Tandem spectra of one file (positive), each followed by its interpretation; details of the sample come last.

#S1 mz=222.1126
**above 50% of base peak** 178.1229 [C11H16NO+ loss of CO2] 222.1127 [C12H16NO3+ (precursor)]
**15-50%** 58.0656 [C3H8N+] 73.0287 [C3H5O2+] 91.0543 [C7H7+] 119.0494 [C8H7O+] 165.0549 [C9H9O3+ loss of C3H7N]
**4-15%** 59.0734 60.0813 [C3H10N+] 89.0599 93.0699 [C7H9+] 113.9639 121.0650 [C8H9O+] 135.0444 [C8H7O2+ loss of C4H9NO] 141.9589 155.9750 156.9829 163.0391 [C9H7O3+ loss of C3H9N] 177.9566 179.1261 200.9725
**below 4%** 120.0526
ID: Ion formula C12H16NO3+; adduct and structure open. Retention 0.1 min.

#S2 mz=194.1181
**above 50% of base peak** 194.1181 [C11H16NO2+ (precursor)]
**4-15%** 87.0442 [C4H7O2+] 96.0445 [C5H6NO+ loss of C6H10O] 107.0732 [C7H9N+•] 109.0763 163.0616
**below 4%** 70.0655 [C4H8N+] 73.0287 [C3H5O2+] 86.0602 [C4H8NO+] 89.0598 99.0442 [C5H7O2+ loss of C6H9N] 100.0758 [C5H10NO+ loss of C6H6O] 105.0007 108.0809 [C7H10N+ loss of C4H6O2] 110.0603 [C6H8NO+ loss of C5H8O] 124.0396 [C6H6NO2+ loss of C5H10] 134.0969 [C9H12N+ loss of C2H4O2] 141.0551 148.0757 [C9H10NO+ loss of C2H6O] 150.0916 [C9H12NO+ loss of C2H4O] 176.0710 178.0865 [C10H12NO2+ loss of CH4]
ID: Ion formula C11H16NO2+; adduct and structure open. Retention 0.3 min.
Chance of each structure for C11H16NO2 [M]+: 5-(1-methylpyridin-1-ium-2-yl)pentanoic acid, C[n+]1ccccc1CCCCC(=O)O, p=0.14; none of these, p=0.86

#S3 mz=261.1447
**above 50% of base peak** 86.0965 [C5H12N+]
**15-50%** 84.0809 [C5H10N+] 148.0607 [C5H10NO4+]
**4-15%** 87.0999 130.0502 [C5H8NO3+] 130.0866 [C6H12NO2+] 191.1393 261.1445 [C11H21N2O5+ (precursor)]
**below 4%** 69.0702 [C5H9+] 84.0446 [C4H6NO+] 128.1072 173.1288 215.1391 [C10H19N2O3+ loss of CH2O2]
ID: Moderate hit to Leu-Glu, CC(C)CC(N)C(=O)NC(CCC(=O)O)C(=O)O; C11H20N2O5 as [M+H]+. The formula is firmer than the structure. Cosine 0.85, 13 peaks. Retention 0.4 min.

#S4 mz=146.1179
**above 50% of base peak** 101.0598 [C5H9O2+ loss of C2H7N] 146.1178 [C7H16NO2+ (precursor)]
**15-50%** 55.0548 [C4H7+ loss of C3H9NO2] 84.0446 [C4H6NO+ loss of C3H10O] 84.0809 [C5H10N+ loss of C2H6O2] 128.1073 [C7H14NO+ loss of H2O] 130.0866 [C6H12NO2+ loss of CH4]
**4-15%** 83.0493 [C5H7O+ loss of C2H9NO] 86.0602 [C4H8NO+ loss of C3H8O] 87.0442 [C4H7O2+ loss of C3H9N] 100.1122 [C6H14N+ loss of CH2O2] 102.0551 [C4H8NO2+ loss of C3H8] 130.0502
**below 4%** 56.0500 59.0496 [C3H7O+ loss of C4H9NO] 60.0813 85.0844 100.0759 102.0631 104.0706 128.0709 129.1105
ID: Ion formula C7H16NO2+; adduct and structure open. Retention 0.4 min.

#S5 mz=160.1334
**above 50% of base peak** 114.1279 [C7H16N+ loss of CH2O2] 160.1334 [C8H18NO2+ (precursor)]
**15-50%** 60.0813 [C3H10N+] 97.0649 [C6H9O+ loss of C2H9NO] 101.0598 [C5H9O2+ loss of C3H9N] 113.9639 142.0866
**4-15%** 55.0548 [C4H7+] 69.0703 [C5H9+ loss of C3H9NO2] 70.0655 [C4H8N+ loss of C4H10O2] 72.9374 83.0494 [C5H7O+ loss of C3H11NO] 98.0602 [C5H8NO+ loss of C3H10O] 100.0394 100.0758 [C5H10NO+ loss of C3H8O] 113.0711 114.0916 [C6H12NO+ loss of C2H6O] 116.0708 [C5H10NO2+ loss of C3H8] 131.9745
**below 4%** 86.0602 [C4H8NO+ loss of C4H10O] 115.1313 125.0599
ID: Ion formula C8H18NO2+; adduct and structure open. Retention 0.5 min.

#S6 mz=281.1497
**above 50% of base peak** 281.1497 [C14H21N2O4+ (precursor)]
**15-50%** 84.0809 [C5H10N+] 130.0866 [C6H12NO2+]
**4-15%** 74.0603 [C3H8NO+] 85.0649 [C5H9O+] 96.0445 [C5H6NO+] 136.0622 140.1074 [C8H14NO+] 186.1128 [C9H16NO3+ loss of C5H5NO]
**below 4%** 67.0546 [C5H7+] 70.0655 [C4H8N+] 85.0843 86.0966 [C5H12N+] 111.0441 [C6H7O2+] 124.1123 [C8H14N+] 131.0899 136.0761 [C8H10NO+] 150.0776 151.1230 [C9H15N2+] 225.1236 [C11H17N2O3+ loss of C3H4O] 262.1290 264.1229 [C14H18NO4+ loss of NH3]
ID: Ion formula probably C14H21N2O4+. Retention 0.5 min.

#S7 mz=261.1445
**above 50% of base peak** 86.0966 [C5H12N+] 197.1290 [C10H17N2O2+ loss of CH2O2 + H2O]
**15-50%** 84.0446 [C4H6NO+] 129.0661 [C5H9N2O2+] 132.1023 [C6H14NO2+] 243.1342 [C11H19N2O4+ loss of H2O]
**4-15%** 69.0702 [C5H9+] 96.0445 [C5H6NO+] 102.0551 [C4H8NO2+] 198.1325 225.1236 [C11H17N2O3+ loss of 2 H2O] 244.1378
**below 4%** 87.0999 133.1056 143.1183 169.1337
ID: Ion C11H21N2O5+, likely [M+H]+ of C11H20N2O5; structure open. Likely class: Carboxylic acids and derivatives. Retention 0.6 min.
Chance of each structure for C11H20N2O5 [M+H]+: glutamylisoleucine, CCC(C)C(NC(=O)C(N)CCC(=O)O)C(=O)O, p=0.43; Glu-Leu, CC(C)CC(NC(=O)C(N)CCC(=O)O)C(=O)O, p=0.03; gamma-Glu-Ile, CCC(C)C(NC(=O)CCC(N)C(=O)O)C(=O)O, p=0.03; none of these, p=0.51

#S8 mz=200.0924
**above 50% of base peak** 154.0865 [C8H12NO2+ loss of CH2O2]
**15-50%** 126.0916 [C7H12NO+ loss of C2H2O3] 182.0816 [C9H12NO3+ loss of H2O] 200.0923 [C9H14NO4+ (precursor)]
**4-15%** 84.0446 [C4H6NO+] 130.0503 [C5H8NO3+ loss of C4H6O] 137.0601 [C8H9O2+ loss of CH5NO2] 155.0705 [C8H11O3+ loss of CH3NO] 155.0897 156.1021 [C8H14NO2+ loss of CO2]
**below 4%** 82.0653 86.0602 94.0652 95.0492 99.0442 100.0758 109.0651 136.0761 138.0919 141.0549 183.0850 184.0974
ID: Ion formula probably C9H14NO4+. Retention 0.6 min.

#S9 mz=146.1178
**above 50% of base peak** 84.0809 [C5H10N+ loss of C2H6O2] 101.0598 [C5H9O2+ loss of C2H7N] 146.1178 [C7H16NO2+ (precursor)]
**15-50%** 55.0547 [C4H7+ loss of C3H9NO2] 84.0445 [C4H6NO+ loss of C3H10O] 102.0551 [C4H8NO2+ loss of C3H8] 128.1072 [C7H14NO+ loss of H2O] 130.0866 [C6H12NO2+ loss of CH4]
**4-15%** 83.0493 [C5H7O+ loss of C2H9NO] 87.0442 [C4H7O2+ loss of C3H9N] 100.1122 [C6H14N+ loss of CH2O2] 130.0502
**below 4%** 56.0500 [C3H6N+ loss of C4H10O2] 59.0497 [C3H7O+ loss of C4H9NO] 60.0813 [C3H10N+ loss of C4H6O2] 85.0650 [C5H9O+ loss of C2H7NO] 86.0602 [C4H8NO+ loss of C3H8O] 100.0758 [C5H10NO+ loss of C2H6O] 102.0630 102.0915 [C5H12NO+ loss of C2H4O] 123.9647 128.0710
ID: Ion formula C7H16NO2+; adduct and structure open. Retention 0.6 min.

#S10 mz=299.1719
**above 50% of base peak** 166.0977 [C8H12N3O+] 229.1298 [C9H17N4O3+ loss of C4H6O] 299.1718 [C13H23N4O4+ (precursor)]
**15-50%** 70.0655 [C4H8N+] 114.0664 [C4H8N3O+] 116.0708 [C5H10NO2+]
**4-15%** 84.0809 [C5H10N+] 85.0286 [C4H5O2+] 89.0598 [C4H9O2+] 120.0809 [C8H10N+] 167.1180 [C9H15N2O+] 168.1133 [C8H14N3O+] 183.1495 [C10H19N2O+] 184.1084 [C8H14N3O2+] 211.1192 [C9H15N4O2+ loss of C4H8O2] 212.1035 [C9H14N3O3+ loss of C4H9NO] 230.1332 234.1128 262.1078 280.1182 281.1618 [C13H21N4O3+ loss of H2O] 282.1341
ID: Ion C13H23N4O4+, likely [M+H]+ of C13H22N4O4; structure open. Retention 0.6 min.
Chance of each structure for C13H22N4O4 [M+H]+: CCCC(=O)NC(CCCN=C1NC(=O)C(C)N1)C(=O)O (in silico), p=0.17; none of these, p=0.83

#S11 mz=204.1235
**above 50% of base peak** 84.0810 [C5H10N+] 102.0915 [C5H12NO+] 108.0445 [C6H6NO+ loss of C3H12O3] 148.0971 [C6H14NO3+ loss of C3H4O] 158.1177 [C8H16NO2+ loss of CH2O2]
**15-50%** 70.0655 [C4H8N+] 85.0649 [C5H9O+] 86.0966 [C5H12N+] 109.0649 [C7H9O+ loss of C2H9NO3] 123.0807 [C8H11O+ loss of CH7NO3] 126.0552 [C6H8NO2+ loss of C3H10O2] 132.1022 [C6H14NO2+ loss of C3H4O2] 169.0862 [C9H13O3+ loss of H2O + NH3] 178.0502 187.0968 [C9H15O4+ loss of NH3] 204.1231 [C9H18NO4+ (precursor)]
**4-15%** 80.0497 [C5H6N+] 81.0702 [C6H9+] 100.0758 [C5H10NO+] 151.0754 [C9H11O2+ loss of 2 H2O + NH3] 158.1545 159.1209
ID: Ion formula C9H18NO4+; adduct and structure open. Retention 0.7 min.

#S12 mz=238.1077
**above 50% of base peak** 192.1022 [C11H14NO2+ loss of CH2O2]
**15-50%** 192.0659 [C10H10NO3+ loss of C2H6O] 193.1340 220.0970 [C12H14NO3+ loss of H2O] 238.1076 [C12H16NO4+ (precursor)]
**4-15%** 58.0657 [C3H8N+] 84.0809 [C5H10N+] 86.0966 [C5H12N+] 87.0442 [C4H7O2+] 89.0598 [C4H9O2+] 108.0445 [C6H6NO+] 121.0650 [C8H9O+] 126.0554 [C6H8NO2+] 133.0862 [C6H13O3+] 164.0708 [C9H10NO2+ loss of C3H6O2] 193.0693 193.1055
**below 4%** 73.0288 105.0338 123.0557 146.0969 150.0553
ID: Ion C12H16NO4+, likely [M+H]+ of C12H15NO4; structure open. Retention 0.8 min.

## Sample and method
Sample origin: Homo sapiens
Acquired on: Q Exactive
Study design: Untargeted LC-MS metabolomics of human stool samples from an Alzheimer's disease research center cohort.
This injection: material: stool
Title: U19 Stanford ADRC Samples
Accession: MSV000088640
